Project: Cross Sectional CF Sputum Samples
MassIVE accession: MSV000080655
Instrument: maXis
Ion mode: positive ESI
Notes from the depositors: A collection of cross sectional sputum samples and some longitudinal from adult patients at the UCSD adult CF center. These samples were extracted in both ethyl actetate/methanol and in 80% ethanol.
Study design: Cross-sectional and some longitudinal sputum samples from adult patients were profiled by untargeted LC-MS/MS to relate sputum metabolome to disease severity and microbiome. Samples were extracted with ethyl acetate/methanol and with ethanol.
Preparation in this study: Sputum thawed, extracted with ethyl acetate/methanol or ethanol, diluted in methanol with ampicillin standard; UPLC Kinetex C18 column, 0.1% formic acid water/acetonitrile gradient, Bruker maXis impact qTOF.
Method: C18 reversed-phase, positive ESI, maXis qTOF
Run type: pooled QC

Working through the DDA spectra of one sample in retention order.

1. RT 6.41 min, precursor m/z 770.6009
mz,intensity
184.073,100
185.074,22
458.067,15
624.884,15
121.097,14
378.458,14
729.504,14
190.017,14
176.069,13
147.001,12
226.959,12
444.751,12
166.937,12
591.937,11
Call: Lipid: PC O-36:3 (C44H84NO7P, [M+H]+). Sum composition; the individual chains are not resolved.
Peak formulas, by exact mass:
166.937 = C2O7P+

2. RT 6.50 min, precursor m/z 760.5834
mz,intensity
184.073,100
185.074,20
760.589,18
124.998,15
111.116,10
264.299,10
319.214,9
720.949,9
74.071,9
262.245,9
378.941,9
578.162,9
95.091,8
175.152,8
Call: phosphatidylcholine; PC 34:1; C42H82NO8P; [M+H]+. Sum composition; the individual chains are not resolved.
Peak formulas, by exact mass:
111.116 = C8H15+
760.589 = precursor

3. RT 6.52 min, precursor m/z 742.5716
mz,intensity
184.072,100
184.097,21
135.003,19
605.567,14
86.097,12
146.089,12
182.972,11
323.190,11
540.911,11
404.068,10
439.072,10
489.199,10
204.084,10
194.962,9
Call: [M+H]+ of PC O-34:3, C42H80NO7P (rule-based lipid annotation).
Peak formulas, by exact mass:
86.097 = C5H12N+
184.097 = C9H14NO3+

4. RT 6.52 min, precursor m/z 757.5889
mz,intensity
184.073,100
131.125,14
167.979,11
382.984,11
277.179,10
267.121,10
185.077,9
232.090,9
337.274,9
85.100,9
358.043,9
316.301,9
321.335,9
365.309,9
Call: No confident match or formula.

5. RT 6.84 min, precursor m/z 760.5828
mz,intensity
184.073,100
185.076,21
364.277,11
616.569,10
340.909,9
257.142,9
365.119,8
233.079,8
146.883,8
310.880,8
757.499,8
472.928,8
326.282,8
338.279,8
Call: Lipid PC 34:1 (C42H82NO8P, [M+H]+); chains and positions are not fixed. Confidence 1.00.
Peak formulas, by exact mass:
233.079 = C6H18O7P+
616.569 = C40H74NO3+

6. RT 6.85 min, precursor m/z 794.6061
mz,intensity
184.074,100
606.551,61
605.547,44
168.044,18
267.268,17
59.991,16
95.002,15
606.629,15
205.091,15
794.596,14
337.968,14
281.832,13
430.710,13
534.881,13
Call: Level 3: PC O-38:5 | C46H84NO7P | [M+H]+.
Peak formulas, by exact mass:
168.044 = C11H6NO+
267.268 = C18H35O+
605.547 = C39H73O4+
794.596 = precursor

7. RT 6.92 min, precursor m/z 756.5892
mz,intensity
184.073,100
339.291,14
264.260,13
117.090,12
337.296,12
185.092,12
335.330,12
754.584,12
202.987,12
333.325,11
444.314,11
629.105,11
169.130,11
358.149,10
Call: Ion formula probably C43H83NO7P+. Class: Glycerophospholipids. Confidence 0.74.
Peak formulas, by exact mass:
117.090 = C6H13O2+
335.330 = C23H43O+

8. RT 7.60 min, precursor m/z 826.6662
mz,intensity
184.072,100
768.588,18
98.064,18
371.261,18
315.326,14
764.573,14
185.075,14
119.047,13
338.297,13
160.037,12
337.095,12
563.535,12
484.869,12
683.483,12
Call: Lipid: PC O-40:3 (C48H92NO7P, [M+H]+).
Peak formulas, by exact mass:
160.037 = C2H11NO5P+
315.326 = C20H43O2+
768.588 = C44H83NO7P+

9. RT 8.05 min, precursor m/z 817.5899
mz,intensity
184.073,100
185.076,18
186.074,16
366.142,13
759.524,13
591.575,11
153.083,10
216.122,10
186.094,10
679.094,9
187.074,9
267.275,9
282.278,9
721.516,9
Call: Unknown.

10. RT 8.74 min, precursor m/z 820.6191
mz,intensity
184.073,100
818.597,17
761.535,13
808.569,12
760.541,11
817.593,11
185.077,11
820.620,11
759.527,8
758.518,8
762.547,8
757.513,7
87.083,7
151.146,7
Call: [M+H]+ of PC O-40:6, C48H86NO7P (rule-based lipid annotation).
Peak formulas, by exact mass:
760.541 = C45H77O7P+•
762.547 = C44H77NO7P+
820.620 = precursor

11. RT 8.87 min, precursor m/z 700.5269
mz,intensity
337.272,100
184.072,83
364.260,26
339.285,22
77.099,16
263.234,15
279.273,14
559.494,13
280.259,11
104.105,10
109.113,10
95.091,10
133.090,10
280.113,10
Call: Ion formula probably C39H75NO7P+. Class: Glycerophospholipids. Confidence 0.89.
Peak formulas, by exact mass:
337.272 = C21H37O3+
364.260 = C18H39NO4P+

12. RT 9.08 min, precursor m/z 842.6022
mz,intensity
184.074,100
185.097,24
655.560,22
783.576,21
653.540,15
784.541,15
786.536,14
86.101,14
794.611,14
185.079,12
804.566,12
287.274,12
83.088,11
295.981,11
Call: Ion formula C48H86NNaO7P+; adduct and structure open. This ion alone may not settle the call. Confidence 0.92.
Peak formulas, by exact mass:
287.274 = C21H35+
784.541 = C45H78NaO7P+•
786.536 = C44H78NNaO7P+
794.611 = C46H85NO7P+

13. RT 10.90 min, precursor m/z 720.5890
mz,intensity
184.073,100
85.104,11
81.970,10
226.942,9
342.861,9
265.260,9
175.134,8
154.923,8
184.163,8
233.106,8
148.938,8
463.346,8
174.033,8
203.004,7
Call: [M+H]+ of PC O-32:0, C40H82NO7P (rule-based lipid annotation).
Peak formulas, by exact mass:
175.134 = C9H19O3+

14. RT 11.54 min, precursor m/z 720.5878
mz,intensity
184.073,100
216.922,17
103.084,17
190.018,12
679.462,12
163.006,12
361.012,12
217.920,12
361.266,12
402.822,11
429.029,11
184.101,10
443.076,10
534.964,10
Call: Lipid: PC O-32:0 (C40H82NO7P, [M+H]+).

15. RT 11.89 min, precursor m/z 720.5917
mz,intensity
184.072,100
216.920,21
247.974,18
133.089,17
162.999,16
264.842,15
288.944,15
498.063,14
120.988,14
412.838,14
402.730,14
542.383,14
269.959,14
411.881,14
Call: Lipid: PC O-32:0 (C40H82NO7P, [M+H]+).

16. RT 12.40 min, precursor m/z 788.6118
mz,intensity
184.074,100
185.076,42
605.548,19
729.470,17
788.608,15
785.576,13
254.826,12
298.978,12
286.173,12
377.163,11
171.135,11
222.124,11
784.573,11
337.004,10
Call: Fragments are those of a phosphatidylcholine. Mass fits PC 36:1, C44H86NO8P, as [M+H]+. Sum composition; the individual chains are not resolved.
Peak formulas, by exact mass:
222.124 = C9H21NO3P+
605.548 = C39H73O4+
788.608 = precursor

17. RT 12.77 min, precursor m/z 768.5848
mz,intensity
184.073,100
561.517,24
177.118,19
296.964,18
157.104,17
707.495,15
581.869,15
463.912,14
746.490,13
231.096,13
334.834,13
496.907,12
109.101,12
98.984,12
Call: Level 3: PC O-36:4 | C44H82NO7P | [M+H]+.
Peak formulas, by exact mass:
98.984 = H4O4P+
109.101 = C8H13+

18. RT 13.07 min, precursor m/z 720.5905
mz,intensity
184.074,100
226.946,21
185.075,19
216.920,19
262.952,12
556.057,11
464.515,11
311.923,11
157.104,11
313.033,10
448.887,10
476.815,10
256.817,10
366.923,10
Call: Lipid: PC O-32:0 (C40H82NO7P, [M+H]+).
